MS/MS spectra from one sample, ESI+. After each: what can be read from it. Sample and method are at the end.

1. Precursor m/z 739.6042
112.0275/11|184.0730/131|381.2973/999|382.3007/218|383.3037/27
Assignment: Composition C42H84NaO8+; not identified further. Retention 15.4 min.
Annotated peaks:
184.0730 = C9H12O4+•
381.2973 = C21H42NaO4+

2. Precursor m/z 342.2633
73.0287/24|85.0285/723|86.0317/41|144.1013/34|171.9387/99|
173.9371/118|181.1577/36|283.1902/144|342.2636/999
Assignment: [M+H]+ of CAR 12:1, C19H35NO4 (rule-based lipid annotation). The chain is known only by its carbons and double bonds. Retention 7.8 min.
Annotated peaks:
85.0285 = C4H5O2+
144.1013 = C7H14NO2+
181.1577 = C12H21O+
283.1902 = C16H27O4+ (loss of C3H9N)
342.2636 = precursor

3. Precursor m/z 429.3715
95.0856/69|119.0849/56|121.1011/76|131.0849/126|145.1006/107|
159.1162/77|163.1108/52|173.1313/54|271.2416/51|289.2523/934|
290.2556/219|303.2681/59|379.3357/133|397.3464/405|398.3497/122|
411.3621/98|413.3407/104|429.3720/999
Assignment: Composition C29H49O2+; not identified further. Retention 14.6 min.
Annotated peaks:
95.0856 = C7H11+
119.0849 = C9H11+
121.1011 = C9H13+
131.0849 = C10H11+
145.1006 = C11H13+
159.1162 = C12H15+
163.1108 = C11H15O+
173.1313 = C13H17+
271.2416 = C20H31+
289.2523 = C20H33O+
303.2681 = C21H35O+
379.3357 = C28H43+ (loss of CH6O2)
397.3464 = C28H45O+ (loss of CH4O)
411.3621 = C29H47O+ (loss of H2O)
413.3407 = C28H45O2+ (loss of CH4)
429.3720 = precursor

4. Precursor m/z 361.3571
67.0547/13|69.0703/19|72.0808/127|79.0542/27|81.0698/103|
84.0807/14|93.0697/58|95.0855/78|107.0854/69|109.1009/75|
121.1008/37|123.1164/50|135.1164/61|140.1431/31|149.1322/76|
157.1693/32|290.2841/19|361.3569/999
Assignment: C24H45N2+; most likely C24H44N2 as [M+H]+. No structure assigned. Retention 8.0 min.
Annotated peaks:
67.0547 = C5H7+
69.0703 = C5H9+
72.0808 = C4H10N+
79.0542 = C6H7+
81.0698 = C6H9+
84.0807 = C5H10N+
93.0697 = C7H9+
95.0855 = C7H11+
107.0854 = C8H11+
109.1009 = C8H13+
121.1008 = C9H13+
123.1164 = C9H15+
135.1164 = C10H15+
140.1431 = C9H18N+
149.1322 = C11H17+
157.1693 = C9H21N2+
290.2841 = C20H36N+ (loss of C4H9N)
361.3569 = precursor

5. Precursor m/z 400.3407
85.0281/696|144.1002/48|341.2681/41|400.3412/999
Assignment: Composition C23H46NO4+; not identified further. Class: Fatty Acyls. Retention 11.3 min.
Annotated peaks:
85.0281 = C4H5O2+
341.2681 = C20H37O4+ (loss of C3H9N)
400.3412 = precursor

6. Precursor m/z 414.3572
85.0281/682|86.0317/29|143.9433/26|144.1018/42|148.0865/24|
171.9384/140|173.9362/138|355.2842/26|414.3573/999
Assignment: Level 3: CAR 17:0 | C24H47NO4 | [M+H]+. Retention 11.9 min.
Annotated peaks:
85.0281 = C4H5O2+
144.1018 = C7H14NO2+
414.3573 = precursor

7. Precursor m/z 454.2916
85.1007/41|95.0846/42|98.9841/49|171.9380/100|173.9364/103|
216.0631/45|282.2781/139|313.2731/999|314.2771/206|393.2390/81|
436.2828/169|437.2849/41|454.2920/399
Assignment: Fragments are those of a lysophosphatidylethanolamine. Mass fits LPE 16:0, C21H44NO7P, as [M+H]+. Retention 9.8 min.
Annotated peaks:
85.1007 = C6H13+
95.0846 = C7H11+
98.9841 = H4O4P+
216.0631 = C5H15NO6P+
282.2781 = C18H36NO+
313.2731 = C19H37O3+
393.2390 = C19H38O6P+ (loss of C2H7NO)
436.2828 = C21H43NO6P+ (loss of H2O)
454.2920 = precursor

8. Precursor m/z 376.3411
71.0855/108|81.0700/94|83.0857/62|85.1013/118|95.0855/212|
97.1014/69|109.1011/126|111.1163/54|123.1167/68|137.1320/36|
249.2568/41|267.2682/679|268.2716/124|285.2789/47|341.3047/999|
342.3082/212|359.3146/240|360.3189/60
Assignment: Level 3: C21H42O4 | [M+NH4]+ | MG 18:0 or isomer. Compound class: monoacylglycerol. Retention 15.6 min.
Annotated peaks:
71.0855 = C5H11+
81.0700 = C6H9+
83.0857 = C6H11+
85.1013 = C6H13+
95.0855 = C7H11+
97.1014 = C7H13+
109.1011 = C8H13+
111.1163 = C8H15+
123.1167 = C9H15+
137.1320 = C10H17+
249.2568 = C18H33+
267.2682 = C18H35O+
285.2789 = C18H37O2+ (loss of C3H9NO2)
341.3047 = C21H41O3+ (loss of H2O + NH3)
359.3146 = C21H43O4+ (loss of NH3)

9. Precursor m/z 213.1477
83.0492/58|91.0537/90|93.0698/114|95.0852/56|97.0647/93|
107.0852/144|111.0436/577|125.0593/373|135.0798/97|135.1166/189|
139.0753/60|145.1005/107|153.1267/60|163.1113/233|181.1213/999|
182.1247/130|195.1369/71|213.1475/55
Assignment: Composition C12H21O3+; not identified further. Retention 8.7 min.
Annotated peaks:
83.0492 = C5H7O+
91.0537 = C7H7+
93.0698 = C7H9+
95.0852 = C7H11+
97.0647 = C6H9O+
107.0852 = C8H11+
111.0436 = C6H7O2+
125.0593 = C7H9O2+ (loss of C5H12O)
135.0798 = C9H11O+ (loss of C3H10O2)
135.1166 = C10H15+ (loss of C2H6O3)
139.0753 = C8H11O2+ (loss of C4H10O)
145.1005 = C11H13+ (loss of CH8O3)
153.1267 = C10H17O+ (loss of C2H4O2)
163.1113 = C11H15O+ (loss of CH6O2)
181.1213 = C11H17O2+ (loss of CH4O)
195.1369 = C12H19O2+ (loss of H2O)

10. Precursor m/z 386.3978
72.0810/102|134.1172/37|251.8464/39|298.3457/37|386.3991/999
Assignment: Composition C24H52NO2+; not identified further. Retention 12.5 min.
Annotated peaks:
72.0810 = C4H10N+
134.1172 = C6H16NO2+
298.3457 = C20H44N+ (loss of C4H8O2)
386.3991 = precursor

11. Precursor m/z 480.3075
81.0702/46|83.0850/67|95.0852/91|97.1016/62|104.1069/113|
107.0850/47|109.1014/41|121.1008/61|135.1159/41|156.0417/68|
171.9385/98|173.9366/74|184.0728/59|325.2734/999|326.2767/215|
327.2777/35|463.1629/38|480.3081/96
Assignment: C23H47NO7P+; most likely C23H46NO7P as [M+H]+. No structure assigned. Class: Glycerophospholipids. Retention 9.2 min.
Annotated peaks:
81.0702 = C6H9+
83.0850 = C6H11+
95.0852 = C7H11+
97.1016 = C7H13+
104.1069 = C5H14NO+
107.0850 = C8H11+
109.1014 = C8H13+
121.1008 = C9H13+
135.1159 = C10H15+
156.0417 = C3H11NO4P+
184.0728 = C5H15NO4P+
325.2734 = C20H37O3+
480.3081 = precursor
Candidates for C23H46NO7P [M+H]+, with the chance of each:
15% CCCCCCCC=CCCCCCCCC(=O)OCC(O)COP(=O)(O)OCCNC (in silico)
4% CCCCCCC1CC1CCCCCCCC(=O)OCC(O)COP(=O)(O)OCCNC (in silico)
81% other

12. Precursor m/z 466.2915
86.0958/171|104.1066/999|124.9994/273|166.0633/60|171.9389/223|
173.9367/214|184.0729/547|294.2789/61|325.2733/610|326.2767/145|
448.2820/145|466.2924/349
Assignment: Composition C22H45NO7P+; not identified further. Class: Glycerophospholipids. Retention 9.3 min.
Annotated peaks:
86.0958 = C5H12N+
104.1066 = C5H14NO+
124.9994 = C2H6O4P+
166.0633 = C5H13NO3P+
184.0729 = C5H15NO4P+
294.2789 = C19H36NO+
325.2733 = C20H37O3+
448.2820 = C22H43NO6P+ (loss of H2O)
466.2924 = precursor

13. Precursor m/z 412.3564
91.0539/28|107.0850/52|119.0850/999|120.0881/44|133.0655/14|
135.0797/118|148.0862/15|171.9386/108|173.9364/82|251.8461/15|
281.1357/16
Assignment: Composition C28H46NO+; not identified further. Retention 8.7 min.
Annotated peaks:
107.0850 = C8H11+
119.0850 = C9H11+
135.0797 = C9H11O+

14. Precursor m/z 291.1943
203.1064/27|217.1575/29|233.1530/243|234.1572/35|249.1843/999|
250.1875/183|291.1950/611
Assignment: Composition C18H27O3+; not identified further. Retention 9.5 min.
Annotated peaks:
233.1530 = C15H21O2+ (loss of C3H6O)
249.1843 = C16H25O2+ (loss of C2H2O)
291.1950 = precursor
Candidates, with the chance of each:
8% COC(=O)CC(O)c1cc(C(C)(C)C)c(O)c(C(C)(C)C)c1 as [M+H-H2O]+
5% 1-(3,5-ditert-butyl-4-hydroxyphenyl)butane-1,3-dione, CC(=O)CC(=O)c1cc(C(C)(C)C)c(O)c(C(C)(C)C)c1 as [M+H]+
87% other

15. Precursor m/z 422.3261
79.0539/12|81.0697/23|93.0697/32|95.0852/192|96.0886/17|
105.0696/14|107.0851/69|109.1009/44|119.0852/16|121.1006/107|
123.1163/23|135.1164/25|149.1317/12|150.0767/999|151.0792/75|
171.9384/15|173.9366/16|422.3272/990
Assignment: C26H40N5+; most likely C26H40N5 as [M]+. No structure assigned. Retention 9.3 min.
Annotated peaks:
95.0852 = C7H11+
107.0851 = C8H11+
109.1009 = C8H13+
121.1006 = C9H13+
150.0767 = C6H8N5+
422.3272 = precursor
Candidates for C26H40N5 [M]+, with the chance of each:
17% CC(=CC[n+]1cn(C)c2ncnc(N)c21)CCC1(C)C(C)CCC2(C)C(C)=CCCC21
13% CC(=CCn1c[n+](C)c2ncnc(N)c21)CCC1(C)C2=CCCC(C)(C)C2CCC1C
12% CC(=CCn1c[n+](C)c2c(N)ncnc21)CCC1(C)C(C)CCC2(C)C(C)=CCCC21
7% agelasine D, C=C1CCC2C(C)(C)CCCC2(C)C1CCC(C)=CCn1c[n+](C)c2ncnc(N)c21
7% CC(=CC[N+]1=CN(C)c2nncc(N)c21)CCC1(C)C2=CCCC(C)(C)C2CCC1C
44% other

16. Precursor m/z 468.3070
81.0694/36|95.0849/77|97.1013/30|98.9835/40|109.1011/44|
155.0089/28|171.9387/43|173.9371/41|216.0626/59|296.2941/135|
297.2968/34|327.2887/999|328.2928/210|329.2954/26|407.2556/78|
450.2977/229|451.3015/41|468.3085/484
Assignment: [M+H]+ of LPE 17:0, C22H46NO7P (rule-based lipid annotation). Branching and the place of the chain on the backbone are not determined. Retention 10.5 min.
Annotated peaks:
95.0849 = C7H11+
98.9835 = H4O4P+
109.1011 = C8H13+
216.0626 = C5H15NO6P+
296.2941 = C19H38NO+
327.2887 = C20H39O3+
407.2556 = C20H40O6P+ (loss of C2H7NO)
450.2977 = C22H45NO6P+ (loss of H2O)
468.3085 = precursor

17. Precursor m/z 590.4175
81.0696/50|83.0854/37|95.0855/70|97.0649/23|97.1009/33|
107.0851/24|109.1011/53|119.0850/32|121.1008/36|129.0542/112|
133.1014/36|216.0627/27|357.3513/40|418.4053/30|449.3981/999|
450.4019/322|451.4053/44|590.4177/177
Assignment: Composition C31H61NO7P+; not identified further. Class: Glycerophospholipids. Retention 15.9 min.
Annotated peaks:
81.0696 = C6H9+
95.0855 = C7H11+
109.1011 = C8H13+
129.0542 = C6H9O3+
357.3513 = C26H45+
449.3981 = C29H53O3+
590.4177 = precursor

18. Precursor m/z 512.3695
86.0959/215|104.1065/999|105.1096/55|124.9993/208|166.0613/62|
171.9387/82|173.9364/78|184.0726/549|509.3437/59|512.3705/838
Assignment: C25H55NO7P+; most likely C25H54NO7P as [M+H]+. No structure assigned. Class: Glycerophospholipids. Retention 9.5 min.
Annotated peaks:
86.0959 = C5H12N+
104.1065 = C5H14NO+
124.9993 = C2H6O4P+
184.0726 = C5H15NO4P+
512.3705 = precursor
Candidates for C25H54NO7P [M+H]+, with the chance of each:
47% 1-O-(2-methoxyhexadecyl)-glycerol-3-phosphocholine, CCCCCCCCCCCCCCC(COCC(O)COP(=O)([O-])OCC[N+](C)(C)C)OC
53% other

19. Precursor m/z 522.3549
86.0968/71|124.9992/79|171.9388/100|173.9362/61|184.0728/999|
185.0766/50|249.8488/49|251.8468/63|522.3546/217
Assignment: Composition C26H53NO7P+; not identified further. Class: Glycerophospholipids. Retention 10.0 min.
Annotated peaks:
86.0968 = C5H12N+
124.9992 = C2H6O4P+
184.0728 = C5H15NO4P+
522.3546 = precursor

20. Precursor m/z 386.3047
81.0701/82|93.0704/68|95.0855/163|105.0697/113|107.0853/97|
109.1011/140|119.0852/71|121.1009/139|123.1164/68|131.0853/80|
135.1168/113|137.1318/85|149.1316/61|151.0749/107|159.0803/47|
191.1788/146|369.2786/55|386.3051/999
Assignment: C25H40NO2+; most likely C25H39NO2 as [M+H]+. No structure assigned. Retention 15.7 min.
Annotated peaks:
81.0701 = C6H9+
93.0704 = C7H9+
95.0855 = C7H11+
105.0697 = C8H9+
107.0853 = C8H11+
109.1011 = C8H13+
119.0852 = C9H11+
121.1009 = C9H13+
123.1164 = C9H15+
131.0853 = C10H11+
135.1168 = C10H15+
137.1318 = C10H17+
149.1316 = C11H17+
151.0749 = C9H11O2+
159.0803 = C11H11O+
191.1788 = C14H23+
369.2786 = C25H37O2+ (loss of NH3)
386.3051 = precursor

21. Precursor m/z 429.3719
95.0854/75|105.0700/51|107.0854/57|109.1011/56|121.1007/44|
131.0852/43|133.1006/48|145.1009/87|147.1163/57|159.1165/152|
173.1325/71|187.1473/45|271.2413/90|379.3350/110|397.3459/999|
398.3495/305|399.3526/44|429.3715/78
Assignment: Composition C29H49O2+; not identified further. Retention 15.1 min.
Annotated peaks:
95.0854 = C7H11+
105.0700 = C8H9+
107.0854 = C8H11+
109.1011 = C8H13+
121.1007 = C9H13+
131.0852 = C10H11+
133.1006 = C10H13+
145.1009 = C11H13+
147.1163 = C11H15+
159.1165 = C12H15+
173.1325 = C13H17+
187.1473 = C14H19+
271.2413 = C20H31+
379.3350 = C28H43+ (loss of CH6O2)
397.3459 = C28H45O+ (loss of CH4O)
429.3715 = precursor

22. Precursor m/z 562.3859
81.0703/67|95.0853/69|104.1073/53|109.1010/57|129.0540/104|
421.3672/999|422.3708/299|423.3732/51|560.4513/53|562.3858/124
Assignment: LPE 24:2, C29H56NO7P, [M+H]+; lysophosphatidylethanolamine by its class-specific fragments. Retention 14.4 min.
Annotated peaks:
81.0703 = C6H9+
95.0853 = C7H11+
109.1010 = C8H13+
129.0540 = C6H9O3+
421.3672 = C27H49O3+
562.3858 = precursor

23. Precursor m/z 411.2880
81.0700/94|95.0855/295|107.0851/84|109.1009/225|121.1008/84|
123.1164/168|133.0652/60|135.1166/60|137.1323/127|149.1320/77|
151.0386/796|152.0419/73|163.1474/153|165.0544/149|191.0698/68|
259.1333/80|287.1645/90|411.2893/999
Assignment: C27H39O3+; most likely C27H38O3 as [M+H]+. No structure assigned. Class: Prenol lipids. Retention 14.9 min.
Annotated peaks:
81.0700 = C6H9+
95.0855 = C7H11+
107.0851 = C8H11+
109.1009 = C8H13+
121.1008 = C9H13+
123.1164 = C9H15+
133.0652 = C9H9O+
135.1166 = C10H15+
137.1323 = C10H17+
149.1320 = C11H17+
151.0386 = C8H7O3+
163.1474 = C12H19+
165.0544 = C9H9O3+
191.0698 = C11H11O3+
259.1333 = C16H19O3+
287.1645 = C18H23O3+
411.2893 = precursor

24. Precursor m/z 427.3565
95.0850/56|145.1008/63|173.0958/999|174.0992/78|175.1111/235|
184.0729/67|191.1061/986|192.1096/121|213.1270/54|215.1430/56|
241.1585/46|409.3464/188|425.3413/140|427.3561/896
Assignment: C29H47O2+; most likely C29H46O2 as [M+H]+. No structure assigned. Class: Steroids and steroid derivatives. Retention 16.2 min.
Annotated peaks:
95.0850 = C7H11+
145.1008 = C11H13+
173.0958 = C12H13O+
175.1111 = C12H15O+
191.1061 = C12H15O2+
213.1270 = C15H17O+
215.1430 = C15H19O+
241.1585 = C17H21O+
409.3464 = C29H45O+ (loss of H2O)
427.3561 = precursor
Candidates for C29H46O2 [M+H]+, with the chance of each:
31% CCC(CCC(C)C1CCC2C3=C(CCC21C)C1(C)CCC(O)CC1=CC3=O)C(C)C
69% other

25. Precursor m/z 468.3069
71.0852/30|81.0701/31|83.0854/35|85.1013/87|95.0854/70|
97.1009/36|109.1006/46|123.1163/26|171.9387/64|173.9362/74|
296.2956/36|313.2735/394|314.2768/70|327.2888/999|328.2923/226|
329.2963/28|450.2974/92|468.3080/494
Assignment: lysophosphatidylethanolamine; LPE 17:0; C22H46NO7P; [M+H]+. Retention 10.0 min.
Annotated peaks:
85.1013 = C6H13+
95.0854 = C7H11+
109.1006 = C8H13+
313.2735 = C19H37O3+
327.2888 = C20H39O3+
450.2974 = C22H45NO6P+ (loss of H2O)
468.3080 = precursor

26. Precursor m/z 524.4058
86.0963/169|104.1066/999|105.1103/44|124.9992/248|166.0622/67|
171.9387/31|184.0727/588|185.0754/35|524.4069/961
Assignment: Composition C27H59NO6P+; not identified further. Class: Glycerophospholipids. Retention 12.7 min.
Annotated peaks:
86.0963 = C5H12N+
104.1066 = C5H14NO+
124.9992 = C2H6O4P+
166.0622 = C5H13NO3P+
184.0727 = C5H15NO4P+
524.4069 = precursor

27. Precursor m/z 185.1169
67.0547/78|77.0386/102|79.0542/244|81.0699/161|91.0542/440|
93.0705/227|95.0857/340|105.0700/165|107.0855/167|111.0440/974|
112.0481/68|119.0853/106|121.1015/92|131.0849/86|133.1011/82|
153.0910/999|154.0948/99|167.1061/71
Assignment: C10H17O3+; most likely C10H16O3 as [M+H]+. No structure assigned. Retention 7.2 min.
Annotated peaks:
67.0547 = C5H7+
77.0386 = C6H5+
79.0542 = C6H7+
81.0699 = C6H9+
91.0542 = C7H7+ (loss of C3H10O3)
93.0705 = C7H9+ (loss of C3H8O3)
95.0857 = C7H11+ (loss of C3H6O3)
105.0700 = C8H9+ (loss of C2H8O3)
107.0855 = C8H11+ (loss of C2H6O3)
111.0440 = C6H7O2+ (loss of C4H10O)
119.0853 = C9H11+ (loss of CH6O3)
121.1015 = C9H13+ (loss of CH2O2 + H2O)
131.0849 = C10H11+ (loss of 3 H2O)
153.0910 = C9H13O2+ (loss of CH4O)
167.1061 = C10H15O2+ (loss of H2O)

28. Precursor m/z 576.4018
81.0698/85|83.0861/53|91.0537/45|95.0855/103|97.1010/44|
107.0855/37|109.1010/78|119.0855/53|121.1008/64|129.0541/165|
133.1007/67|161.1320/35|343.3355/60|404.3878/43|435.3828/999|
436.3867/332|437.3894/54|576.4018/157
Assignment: Composition C30H59NO7P+; not identified further. Class: Glycerophospholipids. Retention 15.2 min.
Annotated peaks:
81.0698 = C6H9+
83.0861 = C6H11+
91.0537 = C7H7+
95.0855 = C7H11+
97.1010 = C7H13+
109.1010 = C8H13+
119.0855 = C9H11+
121.1008 = C9H13+
129.0541 = C6H9O3+
133.1007 = C10H13+
343.3355 = C25H43+
404.3878 = C27H50NO+
435.3828 = C28H51O3+
576.4018 = precursor

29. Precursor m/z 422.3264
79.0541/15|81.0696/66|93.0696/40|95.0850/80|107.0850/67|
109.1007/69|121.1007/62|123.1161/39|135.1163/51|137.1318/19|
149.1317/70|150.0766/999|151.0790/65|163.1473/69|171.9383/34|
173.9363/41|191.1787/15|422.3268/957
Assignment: C26H40N5+; most likely C26H40N5 as [M]+. No structure assigned. Retention 9.9 min.
Annotated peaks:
81.0696 = C6H9+
95.0850 = C7H11+
107.0850 = C8H11+
109.1007 = C8H13+
121.1007 = C9H13+
135.1163 = C10H15+
149.1317 = C11H17+
150.0766 = C6H8N5+
163.1473 = C12H19+
422.3268 = precursor
Candidates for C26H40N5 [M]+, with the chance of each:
17% CC(=CC[n+]1cn(C)c2ncnc(N)c21)CCC1(C)C(C)CCC2(C)C(C)=CCCC21
13% CC(=CCn1c[n+](C)c2ncnc(N)c21)CCC1(C)C2=CCCC(C)(C)C2CCC1C
12% CC(=CCn1c[n+](C)c2c(N)ncnc21)CCC1(C)C(C)CCC2(C)C(C)=CCCC21
7% agelasine D, C=C1CCC2C(C)(C)CCCC2(C)C1CCC(C)=CCn1c[n+](C)c2ncnc(N)c21
7% CC(=CC[N+]1=CN(C)c2nncc(N)c21)CCC1(C)C2=CCCC(C)(C)C2CCC1C
44% other

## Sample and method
Organism: Agelas (sponge)
Study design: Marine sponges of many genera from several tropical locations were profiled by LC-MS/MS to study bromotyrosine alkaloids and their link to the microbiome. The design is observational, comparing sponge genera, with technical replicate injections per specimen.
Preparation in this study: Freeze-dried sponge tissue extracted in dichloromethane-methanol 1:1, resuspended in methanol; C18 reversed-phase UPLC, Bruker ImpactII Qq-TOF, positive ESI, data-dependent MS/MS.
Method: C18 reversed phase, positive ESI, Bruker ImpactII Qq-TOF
Setting: Solomon Islands
Extract: dichloromethane-methanol (1:1)
Material: frozen sponge tissue
Study: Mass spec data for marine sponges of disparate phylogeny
Keywords: Marine sponge, Natural products
Accession: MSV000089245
